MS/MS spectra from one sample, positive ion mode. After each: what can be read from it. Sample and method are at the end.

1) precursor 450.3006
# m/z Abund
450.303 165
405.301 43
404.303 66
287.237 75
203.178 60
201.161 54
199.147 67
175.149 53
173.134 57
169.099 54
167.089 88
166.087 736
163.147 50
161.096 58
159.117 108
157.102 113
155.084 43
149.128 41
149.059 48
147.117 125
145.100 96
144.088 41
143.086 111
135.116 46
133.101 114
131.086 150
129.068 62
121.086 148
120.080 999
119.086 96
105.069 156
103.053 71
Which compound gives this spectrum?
Tentative: FA 20:5 amide of phenylalanine (C29H39NO3, [M+H]+). Double-bond position and branching are not determined. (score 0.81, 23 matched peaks). RT 8.0 min.
Peak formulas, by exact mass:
- m/z 450.303 C29H40NO3+ precursor
- m/z 175.149 C13H19+
- m/z 166.087 C9H12NO2+
- m/z 159.117 C12H15+
- m/z 147.117 C11H15+
- m/z 145.100 C11H13+
- m/z 143.086 C11H11+
- m/z 135.116 C10H15+
- m/z 133.101 C10H13+
- m/z 131.086 C10H11+
- m/z 120.080 C8H10N+
- m/z 119.086 C9H11+
- m/z 105.069 C8H9+

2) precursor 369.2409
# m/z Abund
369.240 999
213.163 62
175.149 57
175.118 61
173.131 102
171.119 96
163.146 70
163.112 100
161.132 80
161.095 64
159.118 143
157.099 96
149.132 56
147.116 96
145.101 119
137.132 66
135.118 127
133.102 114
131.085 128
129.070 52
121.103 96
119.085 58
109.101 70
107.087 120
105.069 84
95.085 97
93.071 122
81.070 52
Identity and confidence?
Composition C22H34NaO3+; not identified further. RT 8.0 min.
Peak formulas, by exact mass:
- m/z 369.240 C22H34NaO3+ precursor
- m/z 175.149 C13H19+ (loss of C9H15NaO3)
- m/z 163.112 C11H15O+
- m/z 161.132 C12H17+
- m/z 161.095 C11H13O+
- m/z 159.118 C12H15+
- m/z 149.132 C11H17+
- m/z 145.101 C11H13+
- m/z 137.132 C10H17+
- m/z 135.118 C10H15+
- m/z 133.102 C10H13+
- m/z 131.085 C10H11+
- m/z 129.070 C10H9+
- m/z 119.085 C9H11+
- m/z 109.101 C8H13+
- m/z 95.085 C7H11+
- m/z 81.070 C6H9+

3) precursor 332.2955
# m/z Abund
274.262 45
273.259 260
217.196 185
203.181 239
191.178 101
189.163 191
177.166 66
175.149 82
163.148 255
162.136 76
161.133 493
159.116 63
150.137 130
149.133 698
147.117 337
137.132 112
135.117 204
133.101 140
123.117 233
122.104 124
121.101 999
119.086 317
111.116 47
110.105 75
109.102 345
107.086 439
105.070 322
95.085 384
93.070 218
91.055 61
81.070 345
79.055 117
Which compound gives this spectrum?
Composition C22H38NO+; not identified further. Likely class: Prenol lipids. RT 8.1 min.
Peak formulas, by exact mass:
- m/z 273.259 C20H33+ (loss of C2H5NO)
- m/z 217.196 C16H25+ (loss of C6H13NO)
- m/z 189.163 C14H21+ (loss of C8H17NO)
- m/z 175.149 C13H19+ (loss of C9H19NO)
- m/z 163.148 C12H19+ (loss of C10H19NO)
- m/z 161.133 C12H17+ (loss of C10H21NO)
- m/z 149.133 C11H17+ (loss of C11H21NO)
- m/z 147.117 C11H15+ (loss of C11H23NO)
- m/z 137.132 C10H17+ (loss of C12H21NO)
- m/z 135.117 C10H15+ (loss of C12H23NO)
- m/z 133.101 C10H13+ (loss of C12H25NO)
- m/z 123.117 C9H15+
- m/z 121.101 C9H13+
- m/z 119.086 C9H11+
- m/z 109.102 C8H13+
- m/z 107.086 C8H11+
- m/z 105.070 C8H9+
- m/z 95.085 C7H11+
- m/z 93.070 C7H9+
- m/z 91.055 C7H7+
- m/z 81.070 C6H9+
- m/z 79.055 C6H7+

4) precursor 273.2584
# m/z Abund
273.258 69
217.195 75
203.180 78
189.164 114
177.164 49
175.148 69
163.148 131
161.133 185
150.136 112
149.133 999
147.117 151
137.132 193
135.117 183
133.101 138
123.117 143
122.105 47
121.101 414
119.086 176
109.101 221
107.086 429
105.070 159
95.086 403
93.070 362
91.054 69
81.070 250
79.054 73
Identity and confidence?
Composition C20H33+; not identified further. Co-elutes with scan 3, which gives this ion as a fragment: possibly formed in the source. RT 8.1 min.
Peak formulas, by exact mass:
- m/z 273.258 C20H33+ precursor
- m/z 217.195 C16H25+ (loss of C4H8)
- m/z 203.180 C15H23+ (loss of C5H10)
- m/z 189.164 C14H21+ (loss of C6H12)
- m/z 177.164 C13H21+ (loss of C7H12)
- m/z 175.148 C13H19+ (loss of C7H14)
- m/z 163.148 C12H19+ (loss of C8H14)
- m/z 161.133 C12H17+ (loss of C8H16)
- m/z 149.133 C11H17+ (loss of C9H16)
- m/z 147.117 C11H15+ (loss of C9H18)
- m/z 137.132 C10H17+ (loss of C10H16)
- m/z 135.117 C10H15+ (loss of C10H18)
- m/z 133.101 C10H13+ (loss of C10H20)
- m/z 123.117 C9H15+ (loss of C11H18)
- m/z 121.101 C9H13+ (loss of C11H20)
- m/z 119.086 C9H11+ (loss of C11H22)
- m/z 109.101 C8H13+ (loss of C12H20)
- m/z 107.086 C8H11+ (loss of C12H22)
- m/z 105.070 C8H9+ (loss of C12H24)
- m/z 95.086 C7H11+ (loss of C13H22)
- m/z 93.070 C7H9+ (loss of C13H24)
- m/z 91.054 C7H7+ (loss of C13H26)
- m/z 81.070 C6H9+ (loss of C14H24)
- m/z 79.054 C6H7+ (loss of C14H26)

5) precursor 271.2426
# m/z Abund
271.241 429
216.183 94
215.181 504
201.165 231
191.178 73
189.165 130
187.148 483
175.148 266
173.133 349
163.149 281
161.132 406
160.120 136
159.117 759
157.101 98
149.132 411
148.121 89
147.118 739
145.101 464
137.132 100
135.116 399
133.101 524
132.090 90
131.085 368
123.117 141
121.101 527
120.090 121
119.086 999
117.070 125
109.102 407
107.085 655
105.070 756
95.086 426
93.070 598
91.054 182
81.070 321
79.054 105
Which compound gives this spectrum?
Composition C20H31+; not identified further. RT 8.4 min.
Peak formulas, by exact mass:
- m/z 271.241 C20H31+ precursor
- m/z 201.165 C15H21+ (loss of C5H10)
- m/z 187.148 C14H19+ (loss of C6H12)
- m/z 175.148 C13H19+ (loss of C7H12)
- m/z 173.133 C13H17+ (loss of C7H14)
- m/z 163.149 C12H19+ (loss of C8H12)
- m/z 161.132 C12H17+ (loss of C8H14)
- m/z 159.117 C12H15+ (loss of C8H16)
- m/z 157.101 C12H13+ (loss of C8H18)
- m/z 149.132 C11H17+ (loss of C9H14)
- m/z 147.118 C11H15+ (loss of C9H16)
- m/z 145.101 C11H13+ (loss of C9H18)
- m/z 137.132 C10H17+ (loss of C10H14)
- m/z 135.116 C10H15+ (loss of C10H16)
- m/z 133.101 C10H13+ (loss of C10H18)
- m/z 131.085 C10H11+ (loss of C10H20)
- m/z 123.117 C9H15+ (loss of C11H16)
- m/z 121.101 C9H13+ (loss of C11H18)
- m/z 119.086 C9H11+ (loss of C11H20)
- m/z 117.070 C9H9+ (loss of C11H22)
- m/z 109.102 C8H13+ (loss of C12H18)
- m/z 107.085 C8H11+ (loss of C12H20)
- m/z 105.070 C8H9+ (loss of C12H22)
- m/z 95.086 C7H11+ (loss of C13H20)
- m/z 93.070 C7H9+ (loss of C13H22)
- m/z 91.054 C7H7+ (loss of C13H24)
- m/z 81.070 C6H9+ (loss of C14H22)
- m/z 79.054 C6H7+ (loss of C14H24)

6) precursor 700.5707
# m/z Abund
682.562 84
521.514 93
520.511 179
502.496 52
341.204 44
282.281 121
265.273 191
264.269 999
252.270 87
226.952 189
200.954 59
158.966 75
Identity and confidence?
hexosylceramide; HexCer 18:1;O2/16:0; C40H77NO8; [M+H]+. Double-bond positions are not determined. RT 10.0 min.
Peak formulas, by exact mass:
- m/z 682.562 C40H76NO7+ (loss of H2O)
- m/z 520.511 C34H66NO2+ (loss of C6H12O6)
- m/z 264.269 C18H34N+

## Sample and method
Species: Kyphosus
MS platform: maXis
This injection: method: polar C18, ESI positive, DDA, maXis HD; extract: 50% MeOH/H2O; material: gut digesta; gut section: midgut 2
Dataset: Fishgut Samples from Kona June 2019
